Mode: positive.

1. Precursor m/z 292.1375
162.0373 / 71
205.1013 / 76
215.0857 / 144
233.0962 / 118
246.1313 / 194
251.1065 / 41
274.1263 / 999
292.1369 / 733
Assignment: Ion C16H22NO2S+, likely [M+H]+ of C16H21NO2S; structure open. Elutes at 5.0 min.
Annotated peaks: 292.1369: C16H22NO2S+ precursor; 274.1263: C16H20NOS+ (H2O lost); 246.1313: C15H20NS+ (CH2O2 lost); 205.1013: C16H13+ (H9NO2S lost); 162.0373: C9H8NS+
Chance of each structure for C16H21NO2S [M+H]+: 0.22 O=C(O)CCCCCCCCc1nc2ccccc2s1 (in silico); 0.78 other

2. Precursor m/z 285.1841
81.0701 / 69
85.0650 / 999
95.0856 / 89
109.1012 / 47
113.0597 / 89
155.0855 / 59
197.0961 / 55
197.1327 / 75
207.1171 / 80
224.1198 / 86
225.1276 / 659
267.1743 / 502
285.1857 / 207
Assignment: The ion is C19H25O2+. Elutes at 5.0 min.
Annotated peaks: 285.1857: C19H25O2+ precursor; 267.1743: C19H23O+ (H2O lost); 225.1276: C16H17O+ (C3H8O lost); 207.1171: C16H15+ (C3H10O2 lost); 197.1327: C15H17+ (C4H8O2 lost); 197.0961: C14H13O+ (C5H12O lost); 155.0855: C12H11+; 113.0597: C6H9O2+; 109.1012: C8H13+; 95.0856: C7H11+; 85.0650: C5H9O+; 81.0701: C6H9+

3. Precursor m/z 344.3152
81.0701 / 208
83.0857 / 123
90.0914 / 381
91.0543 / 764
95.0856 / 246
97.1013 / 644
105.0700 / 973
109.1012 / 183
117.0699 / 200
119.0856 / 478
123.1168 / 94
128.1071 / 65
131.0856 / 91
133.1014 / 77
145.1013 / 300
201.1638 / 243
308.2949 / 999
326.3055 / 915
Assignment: Ion C20H42NO3+, likely [M+H]+ of C20H41NO3; structure open. Elutes at 5.0 min.
Annotated peaks: 326.3055: C20H40NO2+ (H2O lost); 308.2949: C20H38NO+ (2 H2O lost); 145.1013: C11H13+; 133.1014: C10H13+; 131.0856: C10H11+; 128.1071: C7H14NO+; 123.1168: C9H15+; 119.0856: C9H11+; 117.0699: C9H9+; 109.1012: C8H13+; 105.0700: C8H9+; 97.1013: C7H13+; 95.0856: C7H11+; 91.0543: C7H7+; 90.0914: C4H12NO+; 83.0857: C6H11+; 81.0701: C6H9+

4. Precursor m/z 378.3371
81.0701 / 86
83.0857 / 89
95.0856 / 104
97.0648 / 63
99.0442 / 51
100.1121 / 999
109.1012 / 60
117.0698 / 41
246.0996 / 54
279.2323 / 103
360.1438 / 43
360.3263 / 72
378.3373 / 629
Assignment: Ion C24H44NO2+, likely [M+H]+ of C24H43NO2; structure open. Elutes at 5.0 min.
Annotated peaks: 378.3373: C24H44NO2+ precursor; 360.3263: C24H42NO+ (H2O lost); 279.2323: C18H31O2+ (C6H13N lost); 117.0698: C9H9+; 109.1012: C8H13+; 100.1121: C6H14N+; 99.0442: C5H7O2+; 97.0648: C6H9O+; 95.0856: C7H11+; 83.0857: C6H11+; 81.0701: C6H9+

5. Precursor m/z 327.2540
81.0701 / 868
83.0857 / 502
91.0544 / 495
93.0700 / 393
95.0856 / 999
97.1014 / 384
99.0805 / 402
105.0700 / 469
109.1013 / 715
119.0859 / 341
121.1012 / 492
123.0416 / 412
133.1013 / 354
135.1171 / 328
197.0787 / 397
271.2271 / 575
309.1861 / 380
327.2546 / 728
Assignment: The ion is C19H35O4+. Elutes at 5.0 min.
Annotated peaks: 327.2546: C19H35O4+ precursor; 271.2271: C16H31O3+ (C3H4O lost); 135.1171: C10H15+; 133.1013: C10H13+; 121.1012: C9H13+; 119.0859: C9H11+; 109.1013: C8H13+; 105.0700: C8H9+; 99.0805: C6H11O+; 97.1014: C7H13+; 95.0856: C7H11+; 93.0700: C7H9+; 91.0544: C7H7+; 83.0857: C6H11+; 81.0701: C6H9+

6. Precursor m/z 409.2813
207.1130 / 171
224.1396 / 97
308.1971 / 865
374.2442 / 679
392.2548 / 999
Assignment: Ion formula probably C21H37N4O4+. Elutes at 5.1 min.
Annotated peaks: 392.2548: C21H34N3O4+ (NH3 lost); 374.2442: C21H32N3O3+ (H2O + NH3 lost); 308.1971: C16H26N3O3+; 224.1396: C11H18N3O2+; 207.1130: C11H15N2O2+
Chance of each structure for C21H33N3O4 [M+NH4]+: 0.17 CC(C)(C)C(=O)Nc1cc(NC(=O)C(C)(C)C)c(O)c(NC(=O)C(C)(C)C)c1 (in silico); 0.83 other

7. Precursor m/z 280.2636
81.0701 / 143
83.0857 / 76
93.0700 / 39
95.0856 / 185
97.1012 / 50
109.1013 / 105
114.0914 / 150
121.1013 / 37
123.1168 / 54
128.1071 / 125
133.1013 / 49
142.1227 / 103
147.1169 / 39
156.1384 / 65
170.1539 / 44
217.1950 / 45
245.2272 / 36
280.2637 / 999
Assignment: The ion is C18H34NO+. Elutes at 5.1 min.
Annotated peaks: 280.2637: C18H34NO+ precursor; 245.2272: C18H29+ (H2O + NH3 lost); 217.1950: C16H25+ (C2H9NO lost); 170.1539: C10H20NO+; 156.1384: C9H18NO+; 147.1169: C11H15+; 142.1227: C8H16NO+; 133.1013: C10H13+; 128.1071: C7H14NO+; 123.1168: C9H15+; 121.1013: C9H13+; 114.0914: C6H12NO+; 109.1013: C8H13+; 97.1012: C7H13+; 95.0856: C7H11+; 93.0700: C7H9+; 83.0857: C6H11+; 81.0701: C6H9+

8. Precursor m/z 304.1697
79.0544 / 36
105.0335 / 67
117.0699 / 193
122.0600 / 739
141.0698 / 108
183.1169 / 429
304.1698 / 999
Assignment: Ion C21H22NO+, likely [M+H]+ of C21H21NO; structure open. Elutes at 5.1 min.
Annotated peaks: 304.1698: C21H22NO+ precursor; 183.1169: C14H15+; 141.0698: C11H9+; 122.0600: C7H8NO+; 117.0699: C9H9+; 105.0335: C7H5O+; 79.0544: C6H7+

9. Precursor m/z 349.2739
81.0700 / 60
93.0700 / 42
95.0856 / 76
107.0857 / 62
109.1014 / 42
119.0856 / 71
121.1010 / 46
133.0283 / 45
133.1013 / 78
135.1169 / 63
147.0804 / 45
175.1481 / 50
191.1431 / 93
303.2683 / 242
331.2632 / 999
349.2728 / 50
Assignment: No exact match. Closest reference: FA 18:3 ([M+H-H2O]+ 261.2213), shifted by +88.0524 (+C4H8O2). That gives C22H37O3+. The scaffold is a hypothesis. Elutes at 5.1 min.
Annotated peaks: 349.2728: C22H37O3+ precursor; 331.2632: C22H35O2+ (H2O lost); 175.1481: C13H19+; 135.1169: C10H15+; 133.1013: C10H13+; 121.1010: C9H13+; 119.0856: C9H11+; 109.1014: C8H13+; 107.0857: C8H11+; 95.0856: C7H11+; 93.0700: C7H9+; 81.0700: C6H9+

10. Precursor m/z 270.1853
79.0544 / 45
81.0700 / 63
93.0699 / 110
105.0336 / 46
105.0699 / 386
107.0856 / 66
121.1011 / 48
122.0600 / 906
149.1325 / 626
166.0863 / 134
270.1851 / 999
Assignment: Ion C18H24NO+, likely [M+H]+ of C18H23NO; structure open. Class: Benzene and substituted derivatives. Elutes at 5.1 min.
Annotated peaks: 270.1851: C18H24NO+ precursor; 149.1325: C11H17+; 122.0600: C7H8NO+; 121.1011: C9H13+; 107.0856: C8H11+; 105.0699: C8H9+; 105.0336: C7H5O+; 93.0699: C7H9+; 81.0700: C6H9+; 79.0544: C6H7+

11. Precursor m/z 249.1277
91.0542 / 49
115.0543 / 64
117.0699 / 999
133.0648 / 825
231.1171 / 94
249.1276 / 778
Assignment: The ion is C18H17O+. Elutes at 5.1 min.
Annotated peaks: 249.1276: C18H17O+ precursor; 231.1171: C18H15+ (H2O lost); 133.0648: C9H9O+; 117.0699: C9H9+; 115.0543: C9H7+; 91.0542: C7H7+

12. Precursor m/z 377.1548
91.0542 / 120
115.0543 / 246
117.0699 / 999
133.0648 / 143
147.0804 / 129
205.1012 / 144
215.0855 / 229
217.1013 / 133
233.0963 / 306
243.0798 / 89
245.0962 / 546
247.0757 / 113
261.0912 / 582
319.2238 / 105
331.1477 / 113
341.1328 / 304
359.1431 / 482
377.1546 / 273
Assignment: The ion is C27H21O2+. Elutes at 5.1 min.
Annotated peaks: 377.1546: C27H21O2+ precursor; 359.1431: C27H19O+ (H2O lost); 341.1328: C27H17+ (2 H2O lost); 331.1477: C26H19+ (CH2O2 lost); 261.0912: C18H13O2+; 247.0757: C17H11O2+; 245.0962: C18H13O+; 243.0798: C18H11O+; 233.0963: C17H13O+; 217.1013: C17H13+; 215.0855: C17H11+; 205.1012: C16H13+; 147.0804: C10H11O+; 133.0648: C9H9O+; 117.0699: C9H9+; 115.0543: C9H7+; 91.0542: C7H7+

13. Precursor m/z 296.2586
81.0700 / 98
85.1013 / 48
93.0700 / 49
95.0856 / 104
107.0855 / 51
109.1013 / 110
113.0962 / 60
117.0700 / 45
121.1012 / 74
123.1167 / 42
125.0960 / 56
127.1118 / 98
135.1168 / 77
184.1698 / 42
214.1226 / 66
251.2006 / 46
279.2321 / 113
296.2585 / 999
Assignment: The ion is C18H34NO2+. Elutes at 5.2 min.
Annotated peaks: 296.2585: C18H34NO2+ precursor; 279.2321: C18H31O2+ (NH3 lost); 251.2006: C16H27O2+ (C2H7N lost); 184.1698: C11H22NO+; 135.1168: C10H15+; 127.1118: C8H15O+; 125.0960: C8H13O+; 123.1167: C9H15+; 121.1012: C9H13+; 117.0700: C9H9+; 113.0962: C7H13O+; 109.1013: C8H13+; 107.0855: C8H11+; 95.0856: C7H11+; 93.0700: C7H9+; 85.1013: C6H13+; 81.0700: C6H9+

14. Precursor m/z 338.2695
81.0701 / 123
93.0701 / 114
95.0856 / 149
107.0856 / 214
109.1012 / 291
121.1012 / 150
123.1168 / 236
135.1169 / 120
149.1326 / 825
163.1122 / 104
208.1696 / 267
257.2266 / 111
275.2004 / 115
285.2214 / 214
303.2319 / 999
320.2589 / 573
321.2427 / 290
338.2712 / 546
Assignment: The ion is C20H36NO3+. Elutes at 5.2 min.
Annotated peaks: 338.2712: C20H36NO3+ precursor; 321.2427: C20H33O3+ (NH3 lost); 320.2589: C20H34NO2+ (H2O lost); 303.2319: C20H31O2+ (H2O + NH3 lost); 285.2214: C20H29O+ (2 H2O + NH3 lost); 275.2004: C18H27O2+ (C2H9NO lost); 257.2266: C19H29+ (CH7NO3 lost); 208.1696: C13H22NO+; 163.1122: C11H15O+; 149.1326: C11H17+; 135.1169: C10H15+; 123.1168: C9H15+; 121.1012: C9H13+; 109.1012: C8H13+; 107.0856: C8H11+; 95.0856: C7H11+; 93.0701: C7H9+; 81.0701: C6H9+

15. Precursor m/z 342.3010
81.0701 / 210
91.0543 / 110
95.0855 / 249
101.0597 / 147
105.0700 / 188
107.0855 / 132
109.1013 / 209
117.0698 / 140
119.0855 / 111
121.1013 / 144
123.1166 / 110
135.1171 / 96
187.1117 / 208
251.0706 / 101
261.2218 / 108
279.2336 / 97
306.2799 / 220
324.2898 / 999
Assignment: The ion is C20H40NO3+. Elutes at 5.2 min.
Annotated peaks: 324.2898: C20H38NO2+ (H2O lost); 306.2799: C20H36NO+ (2 H2O lost); 279.2336: C18H31O2+ (C2H9NO lost); 261.2218: C18H29O+ (C2H11NO2 lost); 135.1171: C10H15+; 123.1166: C9H15+; 121.1013: C9H13+; 119.0855: C9H11+; 117.0698: C9H9+; 109.1013: C8H13+; 107.0855: C8H11+; 105.0700: C8H9+; 101.0597: C5H9O2+; 95.0855: C7H11+; 91.0543: C7H7+; 81.0701: C6H9+

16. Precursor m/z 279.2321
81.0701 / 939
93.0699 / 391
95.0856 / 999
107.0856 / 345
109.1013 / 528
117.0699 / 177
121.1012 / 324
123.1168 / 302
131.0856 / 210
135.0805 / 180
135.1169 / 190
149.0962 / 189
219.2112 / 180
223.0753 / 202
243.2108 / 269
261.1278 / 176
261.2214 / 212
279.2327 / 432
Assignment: The ion is C18H31O2+. Class: Fatty Acyls. Elutes at 5.2 min.
Annotated peaks: 279.2327: C18H31O2+ precursor; 261.2214: C18H29O+ (H2O lost); 243.2108: C18H27+ (2 H2O lost); 219.2112: C16H27+ (C2H4O2 lost); 149.0962: C10H13O+; 135.1169: C10H15+; 135.0805: C9H11O+; 131.0856: C10H11+; 123.1168: C9H15+; 121.1012: C9H13+; 117.0699: C9H9+; 109.1013: C8H13+; 107.0856: C8H11+; 95.0856: C7H11+; 93.0699: C7H9+; 81.0701: C6H9+

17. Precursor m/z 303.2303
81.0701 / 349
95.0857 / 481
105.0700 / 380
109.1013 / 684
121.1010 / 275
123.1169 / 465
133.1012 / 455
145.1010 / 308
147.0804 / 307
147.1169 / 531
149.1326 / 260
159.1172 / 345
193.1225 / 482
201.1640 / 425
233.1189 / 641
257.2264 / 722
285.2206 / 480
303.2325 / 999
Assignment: The ion is C20H31O2+. Elutes at 5.2 min.
Annotated peaks: 303.2325: C20H31O2+ precursor; 285.2206: C20H29O+ (H2O lost); 257.2264: C19H29+ (CH2O2 lost); 201.1640: C15H21+; 193.1225: C12H17O2+; 159.1172: C12H15+; 149.1326: C11H17+; 147.1169: C11H15+; 147.0804: C10H11O+; 145.1010: C11H13+; 133.1012: C10H13+; 123.1169: C9H15+; 121.1010: C9H13+; 109.1013: C8H13+; 105.0700: C8H9+; 95.0857: C7H11+; 81.0701: C6H9+

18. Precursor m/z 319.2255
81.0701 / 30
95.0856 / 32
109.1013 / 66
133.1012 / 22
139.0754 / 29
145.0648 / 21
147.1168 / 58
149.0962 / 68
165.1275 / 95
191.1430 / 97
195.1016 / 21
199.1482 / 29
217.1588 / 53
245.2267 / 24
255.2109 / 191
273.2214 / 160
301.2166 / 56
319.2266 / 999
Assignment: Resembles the [M+H-H2O]+ spectrum of 7-hydroxy-1,4a-dimethyl-9-oxo-7-propan-2-yl-2,3,4,4b,5,6,10,10a-octahydrophenanthrene-1-carboxylic acid (CC(C)C1(O)C=C2C(=O)CC3C(C)(C(=O)O)CCCC3(C)C2CC1, m/z 317.2111); the precursor differs by +H2. Ion formula C20H31O3+. Treat the relationship as a lead only. Elutes at 5.2 min.
Annotated peaks: 319.2266: C20H31O3+ precursor; 301.2166: C20H29O2+ (H2O lost); 273.2214: C19H29O+ (CH2O2 lost); 255.2109: C19H27+ (CH2O2 + H2O lost); 245.2267: C18H29+ (C2H2O3 lost); 217.1588: C15H21O+; 199.1482: C15H19+; 191.1430: C13H19O+; 165.1275: C11H17O+; 149.0962: C10H13O+; 147.1168: C11H15+; 139.0754: C8H11O2+; 133.1012: C10H13+; 109.1013: C8H13+; 95.0856: C7H11+; 81.0701: C6H9+

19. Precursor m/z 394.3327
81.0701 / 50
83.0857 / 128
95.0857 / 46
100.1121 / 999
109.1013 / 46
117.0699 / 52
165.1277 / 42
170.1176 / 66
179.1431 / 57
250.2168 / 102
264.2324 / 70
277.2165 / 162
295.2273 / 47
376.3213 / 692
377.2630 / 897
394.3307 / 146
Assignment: Ion C24H44NO3+, likely [M+H]+ of C24H43NO3; structure open. Elutes at 5.2 min.
Annotated peaks: 394.3307: C24H44NO3+ precursor; 376.3213: C24H42NO2+ (H2O lost); 295.2273: C18H31O3+ (C6H13N lost); 277.2165: C18H29O2+; 264.2324: C17H30NO+; 250.2168: C16H28NO+; 179.1431: C12H19O+; 170.1176: C9H16NO2+; 165.1277: C11H17O+; 117.0699: C9H9+; 109.1013: C8H13+; 100.1121: C6H14N+; 95.0857: C7H11+; 83.0857: C6H11+; 81.0701: C6H9+

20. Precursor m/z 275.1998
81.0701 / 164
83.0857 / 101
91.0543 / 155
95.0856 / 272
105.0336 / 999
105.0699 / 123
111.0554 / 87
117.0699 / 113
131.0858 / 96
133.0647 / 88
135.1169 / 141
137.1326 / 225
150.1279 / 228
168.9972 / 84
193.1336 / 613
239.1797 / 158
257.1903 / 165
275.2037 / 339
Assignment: The ion is C18H27O2+. Elutes at 5.3 min.
Annotated peaks: 275.2037: C18H27O2+ precursor; 257.1903: C18H25O+ (H2O lost); 239.1797: C18H23+ (2 H2O lost); 137.1326: C10H17+; 135.1169: C10H15+; 133.0647: C9H9O+; 131.0858: C10H11+; 117.0699: C9H9+; 105.0699: C8H9+; 105.0336: C7H5O+; 95.0856: C7H11+; 91.0543: C7H7+; 83.0857: C6H11+; 81.0701: C6H9+

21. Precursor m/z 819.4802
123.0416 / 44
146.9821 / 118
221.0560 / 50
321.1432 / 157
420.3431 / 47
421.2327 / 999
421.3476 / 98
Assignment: The ion is C36H78NaO14P2+. Class: Organic phosphoric acids and derivatives. Elutes at 5.3 min.
Annotated peaks: 421.3476: C30H45O+; 421.2327: C18H39NaO7P+; 321.1432: C12H27NaO6P+; 221.0560: C6H15NaO5P+

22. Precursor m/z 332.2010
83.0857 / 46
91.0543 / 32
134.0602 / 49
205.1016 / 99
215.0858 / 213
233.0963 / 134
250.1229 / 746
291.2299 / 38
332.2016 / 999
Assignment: The ion is C23H26NO+. Elutes at 5.3 min.
Annotated peaks: 332.2016: C23H26NO+ precursor; 250.1229: C17H16NO+ (C6H10 lost); 233.0963: C17H13O+ (C6H13N lost); 215.0858: C17H11+; 205.1016: C16H13+; 134.0602: C8H8NO+; 91.0543: C7H7+; 83.0857: C6H11+

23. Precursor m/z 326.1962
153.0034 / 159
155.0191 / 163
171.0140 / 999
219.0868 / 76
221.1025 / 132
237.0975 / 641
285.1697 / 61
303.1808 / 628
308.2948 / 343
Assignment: No annotation. Elutes at 5.4 min.

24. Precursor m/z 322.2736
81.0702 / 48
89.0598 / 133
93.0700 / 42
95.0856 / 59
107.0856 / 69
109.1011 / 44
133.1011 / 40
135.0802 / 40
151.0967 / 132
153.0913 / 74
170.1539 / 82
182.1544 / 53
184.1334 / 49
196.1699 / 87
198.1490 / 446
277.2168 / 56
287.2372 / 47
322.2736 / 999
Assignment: The ion is C20H36NO2+. Elutes at 5.4 min.
Annotated peaks: 322.2736: C20H36NO2+ precursor; 287.2372: C20H31O+ (H2O + NH3 lost); 277.2168: C18H29O2+ (C2H7N lost); 198.1490: C11H20NO2+; 196.1699: C12H22NO+; 184.1334: C10H18NO2+; 182.1544: C11H20NO+; 170.1539: C10H20NO+; 153.0913: C9H13O2+; 135.0802: C9H11O+; 133.1011: C10H13+; 109.1011: C8H13+; 107.0856: C8H11+; 95.0856: C7H11+; 93.0700: C7H9+; 81.0702: C6H9+

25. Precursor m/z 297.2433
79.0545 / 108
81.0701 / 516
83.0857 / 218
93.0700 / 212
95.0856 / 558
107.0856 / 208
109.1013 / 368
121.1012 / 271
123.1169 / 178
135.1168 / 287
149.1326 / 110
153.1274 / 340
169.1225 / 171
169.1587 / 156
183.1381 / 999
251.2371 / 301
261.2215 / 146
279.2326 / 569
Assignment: The ion is C18H33O3+. Elutes at 5.4 min.
Annotated peaks: 279.2326: C18H31O2+ (H2O lost); 261.2215: C18H29O+ (2 H2O lost); 251.2371: C17H31O+ (CH2O2 lost); 183.1381: C11H19O2+; 169.1587: C11H21O+; 169.1225: C10H17O2+; 153.1274: C10H17O+; 149.1326: C11H17+; 135.1168: C10H15+; 123.1169: C9H15+; 121.1012: C9H13+; 109.1013: C8H13+; 107.0856: C8H11+; 95.0856: C7H11+; 93.0700: C7H9+; 83.0857: C6H11+; 81.0701: C6H9+; 79.0545: C6H7+

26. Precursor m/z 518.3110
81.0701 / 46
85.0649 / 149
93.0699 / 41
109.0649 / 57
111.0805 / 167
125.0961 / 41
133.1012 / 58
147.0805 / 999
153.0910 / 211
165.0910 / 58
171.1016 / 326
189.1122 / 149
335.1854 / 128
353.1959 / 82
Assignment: Ion C29H44NO7+, likely [M+NH4]+ of C29H40O7; structure open. Elutes at 5.4 min.
Annotated peaks: 353.1959: C19H29O6+; 335.1854: C19H27O5+; 189.1122: C9H17O4+; 171.1016: C9H15O3+; 165.0910: C10H13O2+; 153.0910: C9H13O2+; 147.0805: C10H11O+; 133.1012: C10H13+; 125.0961: C8H13O+; 111.0805: C7H11O+; 109.0649: C7H9O+; 93.0699: C7H9+; 85.0649: C5H9O+; 81.0701: C6H9+

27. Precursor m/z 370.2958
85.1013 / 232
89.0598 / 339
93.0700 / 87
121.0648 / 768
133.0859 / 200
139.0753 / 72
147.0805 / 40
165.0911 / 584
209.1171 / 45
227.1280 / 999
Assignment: Ion C21H40NO4+, likely [M+NH4]+ of C21H36O4; structure open. Class: Phenol ethers. Elutes at 5.4 min.
Annotated peaks: 227.1280: C12H19O4+; 165.0911: C10H13O2+; 147.0805: C10H11O+; 139.0753: C8H11O2+; 121.0648: C8H9O+; 93.0700: C7H9+; 85.1013: C6H13+
Chance of each structure for C21H36O4 [M+NH4]+: 0.29 CCCCCCC(C)(C)c1ccc(OCCOCCOCCO)cc1; 0.71 other

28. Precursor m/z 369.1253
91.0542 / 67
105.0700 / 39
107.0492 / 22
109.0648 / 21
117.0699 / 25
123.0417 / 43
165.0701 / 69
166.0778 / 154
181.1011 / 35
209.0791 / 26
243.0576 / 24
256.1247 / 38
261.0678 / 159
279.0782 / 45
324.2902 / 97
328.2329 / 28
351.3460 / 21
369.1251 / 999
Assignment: Ion C21H22O4P+, likely [M+H]+ of C21H21O4P; structure open. Class: Organic phosphoric acids and derivatives. Elutes at 5.5 min.
Annotated peaks: 369.1251: C21H22O4P+ precursor; 279.0782: C14H16O4P+ (C7H6 lost); 261.0678: C14H14O3P+; 256.1247: C20H16+•; 181.1011: C14H13+; 166.0778: C13H10+•; 165.0701: C13H9+; 117.0699: C9H9+; 109.0648: C7H9O+; 107.0492: C7H7O+; 105.0700: C8H9+; 91.0542: C7H7+

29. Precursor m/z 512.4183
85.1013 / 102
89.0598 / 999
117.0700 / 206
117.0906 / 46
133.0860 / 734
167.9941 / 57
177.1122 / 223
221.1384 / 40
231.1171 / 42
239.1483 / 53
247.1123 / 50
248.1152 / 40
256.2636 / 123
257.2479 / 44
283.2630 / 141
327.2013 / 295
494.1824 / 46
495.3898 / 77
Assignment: Ion C26H58NO8+, likely [M+NH4]+ of C26H54O8; structure open. Class: Organooxygen compounds. Elutes at 5.5 min.
Annotated peaks: 495.3898: C26H55O8+ (NH3 lost); 327.2013: C14H31O8+; 257.2479: C16H33O2+; 256.2636: C16H34NO+; 239.1483: C10H23O6+; 221.1384: C10H21O5+; 177.1122: C8H17O4+; 133.0860: C6H13O3+; 117.0906: C6H13O2+; 117.0700: C9H9+; 89.0598: C4H9O2+; 85.1013: C6H13+
Chance of each structure for C26H54O8 [M+NH4]+: 0.30 Dodecylheptaglycol, CCCCCCCCCCCCOCCOCCOCCOCCOCCOCCOCCO; 0.05 CCCCCCCCCCC(C)OCCOCCOCCOCCOCCOCCOCCO (in silico); 0.65 other

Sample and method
Organism: Marinobacter
Mass spectrometer: Q Exactive
Preparation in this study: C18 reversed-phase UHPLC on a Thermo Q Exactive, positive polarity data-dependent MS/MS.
Dataset: Bacterial inhibitory zone exp 20190118
